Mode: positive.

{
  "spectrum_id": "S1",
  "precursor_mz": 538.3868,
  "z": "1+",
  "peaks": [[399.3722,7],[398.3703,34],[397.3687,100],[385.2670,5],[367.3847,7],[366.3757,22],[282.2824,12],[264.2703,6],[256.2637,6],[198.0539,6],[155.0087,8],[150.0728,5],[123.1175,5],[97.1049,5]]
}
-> Fragments are those of a lysophosphatidylethanolamine. Mass fits LPE 22:0, C27H56NO7P, as [M+H]+. RT = 531 s.
Fragment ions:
- 123.1175 C9H15+
- 155.0087 C3H8O5P+
- 256.2637 C16H34NO+
- 385.2670 C18H42O6P+
- 397.3687 C25H49O3+

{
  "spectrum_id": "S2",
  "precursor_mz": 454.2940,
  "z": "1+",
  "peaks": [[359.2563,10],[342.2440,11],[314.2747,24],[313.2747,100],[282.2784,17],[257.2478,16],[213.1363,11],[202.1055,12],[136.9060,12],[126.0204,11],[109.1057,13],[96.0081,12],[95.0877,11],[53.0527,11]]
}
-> lysophosphatidylethanolamine; LPE 16:0; C21H44NO7P; [M+H]+. RT = 396 s.
Fragment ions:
- 96.0081 C4H2NO2+
- 202.1055 C9H16NO4+
- 257.2478 C16H33O2+
- 282.2784 C18H36NO+
- 313.2747 C19H37O3+

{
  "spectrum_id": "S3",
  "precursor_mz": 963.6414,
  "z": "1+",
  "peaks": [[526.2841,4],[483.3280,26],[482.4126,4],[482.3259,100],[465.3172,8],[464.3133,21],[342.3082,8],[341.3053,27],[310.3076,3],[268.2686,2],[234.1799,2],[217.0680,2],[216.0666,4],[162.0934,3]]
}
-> Composition C46H97N2O14P2+; not identified further. Likely class: Glycerophospholipids. RT = 441 s

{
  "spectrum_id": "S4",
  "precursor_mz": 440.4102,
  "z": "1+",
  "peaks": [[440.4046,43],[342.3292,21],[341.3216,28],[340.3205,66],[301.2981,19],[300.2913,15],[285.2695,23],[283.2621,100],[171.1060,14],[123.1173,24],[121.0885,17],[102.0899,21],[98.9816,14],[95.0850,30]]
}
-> Tentative composition C27H54NO3+. RT = 458 s.
Fragment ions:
- 95.0850 C7H11+
- 123.1173 C9H15+
- 283.2621 C18H35O2+
- 300.2913 C18H38NO2+
- 340.3205 C21H42NO2+
- 440.4046 precursor

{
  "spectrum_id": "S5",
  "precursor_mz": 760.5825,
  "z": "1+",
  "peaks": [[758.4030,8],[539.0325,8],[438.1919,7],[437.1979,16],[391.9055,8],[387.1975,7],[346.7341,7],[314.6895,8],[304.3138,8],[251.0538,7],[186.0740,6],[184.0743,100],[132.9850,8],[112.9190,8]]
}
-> [M+H]+ of PC 34:1, C42H82NO8P (rule-based lipid annotation). RT = 361 s.
Fragment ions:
- 186.0740 C8H12NO4+

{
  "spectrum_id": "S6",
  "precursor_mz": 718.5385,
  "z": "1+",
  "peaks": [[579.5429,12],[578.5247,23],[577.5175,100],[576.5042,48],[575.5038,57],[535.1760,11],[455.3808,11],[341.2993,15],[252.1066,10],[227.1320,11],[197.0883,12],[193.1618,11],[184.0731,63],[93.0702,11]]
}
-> Composition C39H77NO8P+; not identified further. Likely class: Glycerophospholipids. RT = 420 s.
Fragment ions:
- 93.0702 C7H9+
- 575.5038 C37H67O4+
- 577.5175 C37H69O4+
- 578.5247 C33H73NO4P+

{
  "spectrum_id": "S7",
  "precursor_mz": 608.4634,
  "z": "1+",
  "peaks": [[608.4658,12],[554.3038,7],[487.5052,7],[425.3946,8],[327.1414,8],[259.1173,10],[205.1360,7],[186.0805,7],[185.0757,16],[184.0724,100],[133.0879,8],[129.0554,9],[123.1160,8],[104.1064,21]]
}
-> lysophosphatidylcholine; LPC 24:0; C32H66NO7P; [M+H]+. RT = 484 s.
Fragment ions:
- 104.1064 C5H14NO+
- 123.1160 C9H15+
- 129.0554 C6H9O3+
- 425.3946 C27H53O3+
- 608.4658 precursor

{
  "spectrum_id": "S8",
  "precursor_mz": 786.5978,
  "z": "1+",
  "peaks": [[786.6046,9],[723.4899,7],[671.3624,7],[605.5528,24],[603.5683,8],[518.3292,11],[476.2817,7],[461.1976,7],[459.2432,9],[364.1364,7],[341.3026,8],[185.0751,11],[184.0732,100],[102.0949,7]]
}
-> PC 36:2, C44H84NO8P, [M+H]+; phosphatidylcholine by its class-specific fragments. RT = 405 s.
Fragment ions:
- 341.3026 C21H41O3+
- 603.5683 C40H75O3+
- 605.5528 C39H73O4+
- 786.6046 precursor

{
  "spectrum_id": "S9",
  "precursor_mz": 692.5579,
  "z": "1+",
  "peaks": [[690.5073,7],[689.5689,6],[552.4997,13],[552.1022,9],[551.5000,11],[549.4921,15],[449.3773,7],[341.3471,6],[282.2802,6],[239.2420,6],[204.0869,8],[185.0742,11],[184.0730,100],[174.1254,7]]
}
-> [M+H]+ of PC O-30:0, C38H78NO7P (rule-based lipid annotation). RT = 567 s.
Fragment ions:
- 282.2802 C18H36NO+
- 449.3773 C25H54O4P+
- 551.5000 C35H67O4+
- 552.4997 C34H66NO4+

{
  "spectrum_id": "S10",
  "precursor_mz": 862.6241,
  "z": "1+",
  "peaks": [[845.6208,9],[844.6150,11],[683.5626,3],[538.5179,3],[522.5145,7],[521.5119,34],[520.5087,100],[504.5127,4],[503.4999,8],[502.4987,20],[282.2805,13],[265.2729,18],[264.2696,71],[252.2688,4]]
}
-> [M+H]+ of Hex2Cer 18:1;O2/16:0, C46H87NO13; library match, given at the level the spectrum supports. Class: dihexosylceramide. RT = 628 s.
Fragment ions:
- 252.2688 C17H34N+
- 264.2696 C18H34N+
- 282.2805 C18H36NO+
- 502.4987 C34H64NO+
- 504.5127 C34H66NO+
- 520.5087 C34H66NO2+
- 538.5179 C34H68NO3+
- 683.5626 C44H75O5+
- 844.6150 C46H86NO12+ (H2O lost)

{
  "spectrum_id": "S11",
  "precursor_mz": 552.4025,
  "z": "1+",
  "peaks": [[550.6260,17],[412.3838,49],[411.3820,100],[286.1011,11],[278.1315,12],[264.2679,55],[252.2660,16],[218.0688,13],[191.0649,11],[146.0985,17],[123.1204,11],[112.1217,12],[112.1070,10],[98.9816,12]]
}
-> Lipid: LPE 23:0 (C28H58NO7P, [M+H]+). RT = 559 s.
Fragment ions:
- 252.2660 C17H34N+
- 264.2679 C18H34N+
- 411.3820 C26H51O3+

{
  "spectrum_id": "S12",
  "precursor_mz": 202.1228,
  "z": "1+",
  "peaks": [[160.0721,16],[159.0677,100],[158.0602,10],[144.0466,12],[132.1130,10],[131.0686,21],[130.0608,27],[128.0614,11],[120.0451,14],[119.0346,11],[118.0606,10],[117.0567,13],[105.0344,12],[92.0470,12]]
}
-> C13H16NO+; most likely C13H15NO as [M+H]+. No structure assigned. RT = 239 s.
Fragment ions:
- 105.0344 C7H5O+ (C6H11N lost)
- 120.0451 C7H6NO+ (C6H10 lost)
- 158.0602 C10H8NO+ (C3H8 lost)
Candidates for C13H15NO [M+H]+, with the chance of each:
- 36% 2-butyl-1H-quinolin-4-one, CCCCc1cc(=O)c2ccccc2[nH]1
- 4% 2-(2-methylpropyl)-1H-quinolin-4-one, CC(C)Cc1cc(=O)c2ccccc2[nH]1
- 60% none of these

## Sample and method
Source given for the study: Homo sapiens
Mass spectrometer: maXis
Preparation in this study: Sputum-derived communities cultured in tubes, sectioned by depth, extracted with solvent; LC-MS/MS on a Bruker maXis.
This injection: material: sputum culture section; treatment: untreated
Title: 3D WinCF Tubes
